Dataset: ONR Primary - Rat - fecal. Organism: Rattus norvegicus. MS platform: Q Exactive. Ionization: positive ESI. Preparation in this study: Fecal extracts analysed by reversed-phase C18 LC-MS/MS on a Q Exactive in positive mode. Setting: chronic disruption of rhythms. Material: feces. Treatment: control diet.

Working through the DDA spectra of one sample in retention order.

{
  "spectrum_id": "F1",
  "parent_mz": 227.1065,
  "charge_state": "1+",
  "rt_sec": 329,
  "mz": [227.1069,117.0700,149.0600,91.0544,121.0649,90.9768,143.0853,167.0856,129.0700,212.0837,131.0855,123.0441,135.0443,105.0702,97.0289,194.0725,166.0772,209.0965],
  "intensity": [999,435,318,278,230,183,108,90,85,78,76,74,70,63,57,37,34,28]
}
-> The ion is C15H15O2+.
Peak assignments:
- 227.1069: precursor
- 212.0837: C14H12O2+•
- 209.0965: C15H13O+
- 167.0856: C13H11+
- 149.0600: C9H9O2+
- 143.0853: C11H11+
- 135.0443: C8H7O2+
- 131.0855: C10H11+
- 129.0700: C10H9+
- 123.0441: C7H7O2+
- 121.0649: C8H9O+
- 117.0700: C9H9+
- 105.0702: C8H9+
- 97.0289: C5H5O2+
- 91.0544: C7H7+

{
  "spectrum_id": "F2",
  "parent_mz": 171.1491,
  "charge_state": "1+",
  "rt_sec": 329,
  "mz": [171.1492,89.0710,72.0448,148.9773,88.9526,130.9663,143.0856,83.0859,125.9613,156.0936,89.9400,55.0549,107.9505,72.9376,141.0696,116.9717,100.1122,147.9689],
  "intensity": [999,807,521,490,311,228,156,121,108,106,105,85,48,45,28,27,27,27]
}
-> The ion is C9H19N2O+.
Candidates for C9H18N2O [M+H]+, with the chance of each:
- 3-Cyclohexyl-1,1-dimethylurea, CN(C)C(=O)NC1CCCCC1 0.37
- none of these 0.63
Peak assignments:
- 171.1492: precursor
- 89.0710: C3H9N2O+
- 83.0859: C6H11+
- 72.0448: C3H6NO+
- 55.0549: C4H7+

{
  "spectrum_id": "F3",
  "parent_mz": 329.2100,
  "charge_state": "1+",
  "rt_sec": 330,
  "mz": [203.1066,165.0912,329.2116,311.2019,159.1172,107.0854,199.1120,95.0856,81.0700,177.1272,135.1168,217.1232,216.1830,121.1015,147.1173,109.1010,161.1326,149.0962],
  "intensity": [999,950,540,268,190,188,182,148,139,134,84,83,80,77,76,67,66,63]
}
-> The ion is C21H29O3+.
Peak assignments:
- 329.2116: precursor
- 311.2019: C21H27O2+
- 217.1232: C14H17O2+
- 203.1066: C13H15O2+
- 199.1120: C14H15O+
- 177.1272: C12H17O+
- 165.0912: C10H13O2+
- 161.1326: C12H17+
- 159.1172: C12H15+
- 149.0962: C10H13O+
- 147.1173: C11H15+
- 135.1168: C10H15+
- 121.1015: C9H13+
- 109.1010: C8H13+
- 107.0854: C8H11+
- 95.0856: C7H11+
- 81.0700: C6H9+

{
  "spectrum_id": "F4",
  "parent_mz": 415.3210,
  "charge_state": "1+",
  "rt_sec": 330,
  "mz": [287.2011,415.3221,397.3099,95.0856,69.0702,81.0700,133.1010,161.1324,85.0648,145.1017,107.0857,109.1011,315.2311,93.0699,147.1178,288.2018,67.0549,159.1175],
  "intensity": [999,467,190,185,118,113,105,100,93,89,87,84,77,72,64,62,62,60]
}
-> The ion is C27H43O3+. Class: Steroids and steroid derivatives.
Peak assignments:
- 415.3221: precursor
- 397.3099: C27H41O2+
- 315.2311: C21H31O2+
- 287.2011: C19H27O2+
- 161.1324: C12H17+
- 159.1175: C12H15+
- 147.1178: C11H15+
- 145.1017: C11H13+
- 133.1010: C10H13+
- 109.1011: C8H13+
- 107.0857: C8H11+
- 95.0856: C7H11+
- 93.0699: C7H9+
- 85.0648: C5H9O+
- 81.0700: C6H9+
- 69.0702: C5H9+
- 67.0549: C5H7+

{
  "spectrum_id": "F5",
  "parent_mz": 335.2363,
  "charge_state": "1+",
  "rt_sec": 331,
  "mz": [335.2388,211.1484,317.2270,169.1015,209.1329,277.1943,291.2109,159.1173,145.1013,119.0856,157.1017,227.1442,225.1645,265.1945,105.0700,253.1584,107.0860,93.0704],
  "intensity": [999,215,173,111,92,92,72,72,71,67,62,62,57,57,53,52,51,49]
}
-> The ion is C24H31O+.
Peak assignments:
- 335.2388: precursor
- 317.2270: C24H29+
- 291.2109: C22H27+
- 277.1943: C21H25+
- 265.1945: C20H25+
- 253.1584: C18H21O+
- 225.1645: C17H21+
- 211.1484: C16H19+
- 209.1329: C16H17+
- 169.1015: C13H13+
- 159.1173: C12H15+
- 157.1017: C12H13+
- 145.1013: C11H13+
- 119.0856: C9H11+
- 107.0860: C8H11+
- 105.0700: C8H9+
- 93.0704: C7H9+

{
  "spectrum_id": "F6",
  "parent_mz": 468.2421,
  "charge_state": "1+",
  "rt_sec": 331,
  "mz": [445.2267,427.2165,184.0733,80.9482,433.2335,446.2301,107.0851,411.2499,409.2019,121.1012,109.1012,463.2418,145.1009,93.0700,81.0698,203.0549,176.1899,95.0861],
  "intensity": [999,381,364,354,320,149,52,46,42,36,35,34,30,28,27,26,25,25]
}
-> No confident match or formula.

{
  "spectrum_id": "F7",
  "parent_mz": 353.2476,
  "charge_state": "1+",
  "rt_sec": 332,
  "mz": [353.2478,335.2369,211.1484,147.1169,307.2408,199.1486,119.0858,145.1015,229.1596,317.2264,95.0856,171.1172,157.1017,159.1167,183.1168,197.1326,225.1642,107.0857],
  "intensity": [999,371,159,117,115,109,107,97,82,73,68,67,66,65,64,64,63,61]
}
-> The ion is C24H33O2+. Class: Steroids and steroid derivatives.
Peak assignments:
- 353.2478: precursor
- 335.2369: C24H31O+
- 317.2264: C24H29+
- 229.1596: C16H21O+
- 225.1642: C17H21+
- 211.1484: C16H19+
- 199.1486: C15H19+
- 197.1326: C15H17+
- 183.1168: C14H15+
- 171.1172: C13H15+
- 159.1167: C12H15+
- 157.1017: C12H13+
- 147.1169: C11H15+
- 145.1015: C11H13+
- 119.0858: C9H11+
- 107.0857: C8H11+
- 95.0856: C7H11+

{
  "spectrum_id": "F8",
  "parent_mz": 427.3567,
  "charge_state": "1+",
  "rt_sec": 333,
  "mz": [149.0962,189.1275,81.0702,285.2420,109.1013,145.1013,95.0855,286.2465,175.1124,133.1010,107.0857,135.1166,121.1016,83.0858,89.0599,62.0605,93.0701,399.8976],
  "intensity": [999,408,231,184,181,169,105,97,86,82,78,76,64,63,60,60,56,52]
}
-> Ion formula probably C29H47O2+.
Peak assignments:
- 189.1275: C13H17O+
- 175.1124: C12H15O+
- 149.0962: C10H13O+
- 145.1013: C11H13+
- 135.1166: C10H15+
- 133.1010: C10H13+
- 121.1016: C9H13+
- 109.1013: C8H13+
- 107.0857: C8H11+
- 95.0855: C7H11+
- 93.0701: C7H9+
- 83.0858: C6H11+
- 81.0702: C6H9+

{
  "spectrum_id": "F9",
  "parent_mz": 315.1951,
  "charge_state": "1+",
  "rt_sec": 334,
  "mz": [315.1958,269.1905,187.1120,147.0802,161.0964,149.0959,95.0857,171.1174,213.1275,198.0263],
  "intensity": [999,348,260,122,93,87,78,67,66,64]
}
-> The ion is C20H27O3+. Class: Prenol lipids.
Peak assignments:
- 315.1958: precursor
- 269.1905: C19H25O+
- 213.1275: C15H17O+
- 187.1120: C13H15O+
- 171.1174: C13H15+
- 161.0964: C11H13O+
- 149.0959: C10H13O+
- 147.0802: C10H11O+
- 95.0857: C7H11+

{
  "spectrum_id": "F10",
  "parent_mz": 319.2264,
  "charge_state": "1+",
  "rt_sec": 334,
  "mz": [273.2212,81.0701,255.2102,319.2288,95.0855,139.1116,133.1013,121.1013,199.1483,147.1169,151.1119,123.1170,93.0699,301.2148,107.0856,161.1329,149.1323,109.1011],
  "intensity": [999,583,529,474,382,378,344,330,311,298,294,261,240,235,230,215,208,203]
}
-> The ion is C20H31O3+.
Peak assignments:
- 319.2288: precursor
- 273.2212: C19H29O+
- 255.2102: C19H27+
- 199.1483: C15H19+
- 161.1329: C12H17+
- 151.1119: C10H15O+
- 149.1323: C11H17+
- 147.1169: C11H15+
- 139.1116: C9H15O+
- 133.1013: C10H13+
- 123.1170: C9H15+
- 121.1013: C9H13+
- 109.1011: C8H13+
- 107.0856: C8H11+
- 95.0855: C7H11+
- 93.0699: C7H9+
- 81.0701: C6H9+

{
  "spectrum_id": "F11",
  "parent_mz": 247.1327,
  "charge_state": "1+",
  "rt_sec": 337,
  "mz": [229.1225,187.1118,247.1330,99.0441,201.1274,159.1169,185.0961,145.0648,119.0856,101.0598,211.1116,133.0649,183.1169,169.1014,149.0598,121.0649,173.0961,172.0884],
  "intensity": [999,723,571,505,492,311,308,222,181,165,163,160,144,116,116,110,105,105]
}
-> The ion is C15H19O3+.
Peak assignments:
- 247.1330: precursor
- 229.1225: C15H17O2+
- 211.1116: C15H15O+
- 201.1274: C14H17O+
- 187.1118: C13H15O+
- 185.0961: C13H13O+
- 183.1169: C14H15+
- 173.0961: C12H13O+
- 172.0884: C12H12O+•
- 169.1014: C13H13+
- 159.1169: C12H15+
- 149.0598: C9H9O2+
- 145.0648: C10H9O+
- 133.0649: C9H9O+
- 121.0649: C8H9O+
- 119.0856: C9H11+
- 101.0598: C5H9O2+
- 99.0441: C5H7O2+

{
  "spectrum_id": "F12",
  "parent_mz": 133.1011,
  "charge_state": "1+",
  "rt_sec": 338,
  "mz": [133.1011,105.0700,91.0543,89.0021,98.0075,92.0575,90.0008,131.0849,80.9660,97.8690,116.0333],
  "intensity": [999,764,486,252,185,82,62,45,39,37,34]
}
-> The ion is C10H13+.
Peak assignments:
- 133.1011: precursor
- 105.0700: C8H9+
- 91.0543: C7H7+

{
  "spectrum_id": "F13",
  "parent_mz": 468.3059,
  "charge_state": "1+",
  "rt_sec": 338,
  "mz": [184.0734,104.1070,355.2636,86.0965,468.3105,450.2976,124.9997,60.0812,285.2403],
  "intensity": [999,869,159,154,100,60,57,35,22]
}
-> Fragments are those of a lysophosphatidylcholine. Mass fits LPC 14:0, C22H46NO7P, as [M+H]+.
Peak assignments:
- 468.3105: precursor
- 450.2976: C22H45NO6P+
- 184.0734: C5H15NO4P+
- 124.9997: C2H6O4P+
- 104.1070: C5H14NO+
- 86.0965: C5H12N+

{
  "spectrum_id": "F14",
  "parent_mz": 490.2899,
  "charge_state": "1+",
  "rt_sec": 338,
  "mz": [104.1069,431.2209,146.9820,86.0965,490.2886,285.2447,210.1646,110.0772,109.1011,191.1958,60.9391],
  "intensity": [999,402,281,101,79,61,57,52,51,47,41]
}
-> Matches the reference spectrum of LPC 14:0: C22H46NO7P, ion [M+Na]+. Branching and the place of the chain on the backbone are not determined. (lysophosphatidylcholine).
Peak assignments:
- 490.2886: precursor
- 146.9820: C2H5NaO4P+
- 104.1069: C5H14NO+
- 86.0965: C5H12N+

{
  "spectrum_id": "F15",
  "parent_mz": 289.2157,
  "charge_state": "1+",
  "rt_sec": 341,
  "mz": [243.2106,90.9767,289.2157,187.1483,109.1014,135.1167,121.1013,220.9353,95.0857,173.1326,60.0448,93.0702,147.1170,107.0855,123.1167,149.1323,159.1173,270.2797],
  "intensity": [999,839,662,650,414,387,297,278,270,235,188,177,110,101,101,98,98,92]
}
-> The ion is C19H29O2+.
Peak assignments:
- 289.2157: precursor
- 243.2106: C18H27+
- 187.1483: C14H19+
- 173.1326: C13H17+
- 159.1173: C12H15+
- 149.1323: C11H17+
- 147.1170: C11H15+
- 135.1167: C10H15+
- 123.1167: C9H15+
- 121.1013: C9H13+
- 109.1014: C8H13+
- 107.0855: C8H11+
- 95.0857: C7H11+
- 93.0702: C7H9+

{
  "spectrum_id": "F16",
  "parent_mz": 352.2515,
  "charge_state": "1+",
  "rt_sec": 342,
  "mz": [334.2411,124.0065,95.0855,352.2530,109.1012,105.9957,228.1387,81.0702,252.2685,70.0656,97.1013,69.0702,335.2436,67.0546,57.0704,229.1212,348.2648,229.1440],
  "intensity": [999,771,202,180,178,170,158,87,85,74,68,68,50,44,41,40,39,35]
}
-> Ion C17H38NO4S+, likely [M+H]+ of C17H37NO4S; structure open. Class: Organic sulfonic acids and derivatives.
Candidates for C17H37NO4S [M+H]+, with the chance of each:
- Capnine, CC(C)CCCCCCCCCCCC(O)C(N)CS(=O)(=O)O 0.30
- CCCCCCCCCCCCCCC(O)C(N)CS(=O)(=O)O (in silico) 0.08
- none of these 0.62
Peak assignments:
- 352.2530: precursor
- 334.2411: C17H36NO3S+
- 252.2685: C17H34N+
- 124.0065: C2H6NO3S+
- 109.1012: C8H13+
- 105.9957: C2H4NO2S+
- 97.1013: C7H13+
- 95.0855: C7H11+
- 81.0702: C6H9+
- 70.0656: C4H8N+
- 69.0702: C5H9+
- 67.0546: C5H7+
- 57.0704: C4H9+

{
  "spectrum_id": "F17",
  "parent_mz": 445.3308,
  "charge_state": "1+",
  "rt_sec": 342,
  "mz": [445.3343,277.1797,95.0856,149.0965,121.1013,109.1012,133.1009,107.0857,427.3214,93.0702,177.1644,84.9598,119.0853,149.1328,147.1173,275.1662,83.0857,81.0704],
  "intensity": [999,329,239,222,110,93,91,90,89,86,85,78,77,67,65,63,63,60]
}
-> No confident match or formula.

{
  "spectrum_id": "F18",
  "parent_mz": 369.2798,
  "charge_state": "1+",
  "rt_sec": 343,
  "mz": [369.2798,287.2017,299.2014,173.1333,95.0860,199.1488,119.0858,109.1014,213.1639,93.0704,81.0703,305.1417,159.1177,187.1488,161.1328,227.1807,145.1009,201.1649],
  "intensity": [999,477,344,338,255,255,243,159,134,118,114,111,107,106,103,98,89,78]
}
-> The ion is C25H37O2+.
Peak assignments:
- 369.2798: precursor
- 299.2014: C20H27O2+
- 287.2017: C19H27O2+
- 213.1639: C16H21+
- 199.1488: C15H19+
- 187.1488: C14H19+
- 173.1333: C13H17+
- 161.1328: C12H17+
- 159.1177: C12H15+
- 145.1009: C11H13+
- 119.0858: C9H11+
- 109.1014: C8H13+
- 95.0860: C7H11+
- 93.0704: C7H9+
- 81.0703: C6H9+

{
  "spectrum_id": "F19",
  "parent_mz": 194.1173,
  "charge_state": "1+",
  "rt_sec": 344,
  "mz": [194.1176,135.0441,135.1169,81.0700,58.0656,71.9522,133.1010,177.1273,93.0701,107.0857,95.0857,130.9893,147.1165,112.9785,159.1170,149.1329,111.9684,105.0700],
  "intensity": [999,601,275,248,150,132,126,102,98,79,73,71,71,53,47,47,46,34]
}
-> The ion is C11H16NO2+.
Candidates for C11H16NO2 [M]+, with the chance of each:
- (4-carboxyphenyl)methyl-trimethylazanium, C[N+](C)(C)Cc1ccc(C(=O)O)cc1 0.30
- none of these 0.70
Peak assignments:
- 194.1176: precursor
- 135.1169: C10H15+
- 135.0441: C8H7O2+
- 133.1010: C10H13+
- 107.0857: C8H11+
- 105.0700: C8H9+
- 95.0857: C7H11+
- 93.0701: C7H9+
- 81.0700: C6H9+
- 58.0656: C3H8N+

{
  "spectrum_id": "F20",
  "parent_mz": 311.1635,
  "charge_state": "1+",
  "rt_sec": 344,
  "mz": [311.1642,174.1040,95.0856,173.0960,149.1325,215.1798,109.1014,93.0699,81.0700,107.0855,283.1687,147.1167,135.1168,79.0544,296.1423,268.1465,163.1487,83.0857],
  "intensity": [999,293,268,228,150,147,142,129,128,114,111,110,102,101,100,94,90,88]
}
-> The ion is C20H23O3+.
Peak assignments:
- 311.1642: precursor
- 283.1687: C19H23O2+
- 268.1465: C18H20O2+•
- 174.1040: C12H14O+•
- 173.0960: C12H13O+
- 163.1487: C12H19+
- 149.1325: C11H17+
- 147.1167: C11H15+
- 135.1168: C10H15+
- 109.1014: C8H13+
- 107.0855: C8H11+
- 95.0856: C7H11+
- 93.0699: C7H9+
- 83.0857: C6H11+
- 81.0700: C6H9+
- 79.0544: C6H7+

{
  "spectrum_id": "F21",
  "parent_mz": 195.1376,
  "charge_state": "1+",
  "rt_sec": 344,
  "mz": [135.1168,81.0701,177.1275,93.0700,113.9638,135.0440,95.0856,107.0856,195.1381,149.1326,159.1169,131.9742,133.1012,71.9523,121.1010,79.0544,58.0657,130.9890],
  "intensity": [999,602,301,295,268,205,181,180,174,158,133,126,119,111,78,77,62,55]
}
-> Ion C12H19O2+, likely [M+H]+ of C12H18O2; structure open. Class: Lactones.
Peak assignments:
- 195.1381: precursor
- 177.1275: C12H17O+
- 159.1169: C12H15+
- 149.1326: C11H17+
- 135.1168: C10H15+
- 133.1012: C10H13+
- 121.1010: C9H13+
- 107.0856: C8H11+
- 95.0856: C7H11+
- 93.0700: C7H9+
- 81.0701: C6H9+
- 79.0544: C6H7+

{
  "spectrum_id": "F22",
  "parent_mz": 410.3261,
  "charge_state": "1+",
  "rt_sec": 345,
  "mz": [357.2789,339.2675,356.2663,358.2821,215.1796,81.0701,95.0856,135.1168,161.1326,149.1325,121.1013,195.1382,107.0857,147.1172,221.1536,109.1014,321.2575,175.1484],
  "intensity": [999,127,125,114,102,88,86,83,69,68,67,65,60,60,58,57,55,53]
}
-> Deoxycholic acid, C24H40O4, [M+NH4]+, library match (level 2). SMILES CC(CCC(=O)O)C1CCC2C3CCC4CC(O)CCC4(C)C3CC(O)C12C Ambiguous: ChenoDeoxyCholic acid (CC(CCC(=O)O)C1CCC2C3C(O)CC4CC(O)CCC4(C)C3CCC12C) fits too.
Peak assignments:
- 357.2789: C24H37O2+
- 339.2675: C24H35O+
- 321.2575: C24H33+
- 221.1536: C14H21O2+
- 215.1796: C16H23+
- 195.1382: C12H19O2+
- 175.1484: C13H19+
- 161.1326: C12H17+
- 149.1325: C11H17+
- 147.1172: C11H15+
- 135.1168: C10H15+
- 121.1013: C9H13+
- 109.1014: C8H13+
- 107.0857: C8H11+
- 95.0856: C7H11+
- 81.0701: C6H9+

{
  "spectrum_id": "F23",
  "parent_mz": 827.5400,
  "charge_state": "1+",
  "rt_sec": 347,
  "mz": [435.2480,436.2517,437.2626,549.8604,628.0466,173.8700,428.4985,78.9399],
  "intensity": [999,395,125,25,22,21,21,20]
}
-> Unknown.

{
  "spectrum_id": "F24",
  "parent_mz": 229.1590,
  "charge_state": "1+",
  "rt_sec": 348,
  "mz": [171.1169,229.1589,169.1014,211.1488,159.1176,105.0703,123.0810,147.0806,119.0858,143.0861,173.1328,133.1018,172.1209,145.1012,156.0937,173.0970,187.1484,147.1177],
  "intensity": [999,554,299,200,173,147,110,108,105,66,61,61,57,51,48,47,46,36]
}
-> The ion is C16H21O+.
Peak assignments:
- 229.1589: precursor
- 211.1488: C16H19+
- 187.1484: C14H19+
- 173.1328: C13H17+
- 173.0970: C12H13O+
- 171.1169: C13H15+
- 169.1014: C13H13+
- 159.1176: C12H15+
- 147.0806: C10H11O+
- 145.1012: C11H13+
- 143.0861: C11H11+
- 133.1018: C10H13+
- 123.0810: C8H11O+
- 119.0858: C9H11+
- 105.0703: C8H9+

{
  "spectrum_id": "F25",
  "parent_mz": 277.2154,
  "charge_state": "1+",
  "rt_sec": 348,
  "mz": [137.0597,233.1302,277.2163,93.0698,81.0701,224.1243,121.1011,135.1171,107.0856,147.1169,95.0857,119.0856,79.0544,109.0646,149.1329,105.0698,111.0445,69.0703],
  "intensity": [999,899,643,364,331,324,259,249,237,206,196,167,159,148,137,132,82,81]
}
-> The ion is C18H29O2+. Class: Fatty Acyls.
Peak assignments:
- 277.2163: precursor
- 149.1329: C11H17+
- 147.1169: C11H15+
- 137.0597: C8H9O2+
- 135.1171: C10H15+
- 121.1011: C9H13+
- 119.0856: C9H11+
- 111.0445: C6H7O2+
- 109.0646: C7H9O+
- 107.0856: C8H11+
- 105.0698: C8H9+
- 95.0857: C7H11+
- 93.0698: C7H9+
- 81.0701: C6H9+
- 79.0544: C6H7+
- 69.0703: C5H9+

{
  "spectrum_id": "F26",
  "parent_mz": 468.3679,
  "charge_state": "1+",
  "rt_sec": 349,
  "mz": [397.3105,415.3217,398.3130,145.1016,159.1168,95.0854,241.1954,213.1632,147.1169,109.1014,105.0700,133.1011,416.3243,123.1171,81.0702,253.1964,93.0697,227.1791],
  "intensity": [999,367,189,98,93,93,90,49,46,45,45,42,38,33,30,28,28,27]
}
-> Tentative: trihydroxycholestanoic acid (C27H46O5, [M+NH4]+), CC(CCCC(C)C1CCC2C3C(O)CC4CC(O)CCC4(C)C3CC(O)C12C)C(=O)O, or a close isomer. (Steroids and steroid derivatives).
Peak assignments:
- 415.3217: C27H43O3+
- 397.3105: C27H41O2+
- 241.1954: C18H25+
- 227.1791: C17H23+
- 213.1632: C16H21+
- 159.1168: C12H15+
- 147.1169: C11H15+
- 145.1016: C11H13+
- 133.1011: C10H13+
- 123.1171: C9H15+
- 109.1014: C8H13+
- 105.0700: C8H9+
- 95.0854: C7H11+
- 93.0697: C7H9+
- 81.0702: C6H9+

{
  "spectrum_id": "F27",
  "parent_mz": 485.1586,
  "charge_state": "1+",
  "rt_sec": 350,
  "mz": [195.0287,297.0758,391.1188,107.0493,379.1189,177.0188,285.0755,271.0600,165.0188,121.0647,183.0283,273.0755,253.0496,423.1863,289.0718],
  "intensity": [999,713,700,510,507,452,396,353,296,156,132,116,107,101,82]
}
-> Ion C29H25O7+, likely [M+H]+ of C29H24O7; structure open. Class: Diarylheptanoids.
Peak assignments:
- 391.1188: C23H19O6+
- 379.1189: C22H19O6+
- 297.0758: C17H13O5+
- 289.0718: C15H13O6+
- 285.0755: C16H13O5+
- 273.0755: C15H13O5+
- 271.0600: C15H11O5+
- 253.0496: C15H9O4+
- 195.0287: C9H7O5+
- 183.0283: C8H7O5+
- 177.0188: C9H5O4+
- 165.0188: C8H5O4+
- 121.0647: C8H9O+
- 107.0493: C7H7O+

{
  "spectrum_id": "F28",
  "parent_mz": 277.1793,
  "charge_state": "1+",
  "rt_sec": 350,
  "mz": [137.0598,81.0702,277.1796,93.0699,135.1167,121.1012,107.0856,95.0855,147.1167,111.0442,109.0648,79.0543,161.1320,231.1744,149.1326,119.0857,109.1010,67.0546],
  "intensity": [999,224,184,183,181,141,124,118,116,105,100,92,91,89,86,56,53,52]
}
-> The ion is C17H25O3+.
Peak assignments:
- 277.1796: precursor
- 231.1744: C16H23O+
- 161.1320: C12H17+
- 149.1326: C11H17+
- 147.1167: C11H15+
- 137.0598: C8H9O2+
- 135.1167: C10H15+
- 121.1012: C9H13+
- 119.0857: C9H11+
- 111.0442: C6H7O2+
- 109.1010: C8H13+
- 109.0648: C7H9O+
- 107.0856: C8H11+
- 95.0855: C7H11+
- 93.0699: C7H9+
- 81.0702: C6H9+
- 79.0543: C6H7+
- 67.0546: C5H7+

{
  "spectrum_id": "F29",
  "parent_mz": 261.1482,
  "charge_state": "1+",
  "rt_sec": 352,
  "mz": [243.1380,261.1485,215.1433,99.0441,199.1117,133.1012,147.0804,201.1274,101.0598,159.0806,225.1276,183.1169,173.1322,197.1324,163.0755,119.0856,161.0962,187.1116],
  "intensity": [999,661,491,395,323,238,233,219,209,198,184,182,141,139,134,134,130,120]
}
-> Ion C16H21O3+, likely [M+H]+ of C16H20O3; structure open.
Candidates, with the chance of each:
- CC(O)C=CC1C=CC(=O)C1=CCCCCCC(=O)O as [M+H-H2O]+ 0.05
- CC=CCC1C=CC(=O)C1=CCC1CCCC(=O)O1 as [M+H]+ 0.05
- none of these 0.90
Peak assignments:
- 261.1485: precursor
- 243.1380: C16H19O2+
- 225.1276: C16H17O+
- 215.1433: C15H19O+
- 201.1274: C14H17O+
- 199.1117: C14H15O+
- 197.1324: C15H17+
- 187.1116: C13H15O+
- 183.1169: C14H15+
- 173.1322: C13H17+
- 163.0755: C10H11O2+
- 161.0962: C11H13O+
- 159.0806: C11H11O+
- 147.0804: C10H11O+
- 133.1012: C10H13+
- 119.0856: C9H11+
- 101.0598: C5H9O2+
- 99.0441: C5H7O2+
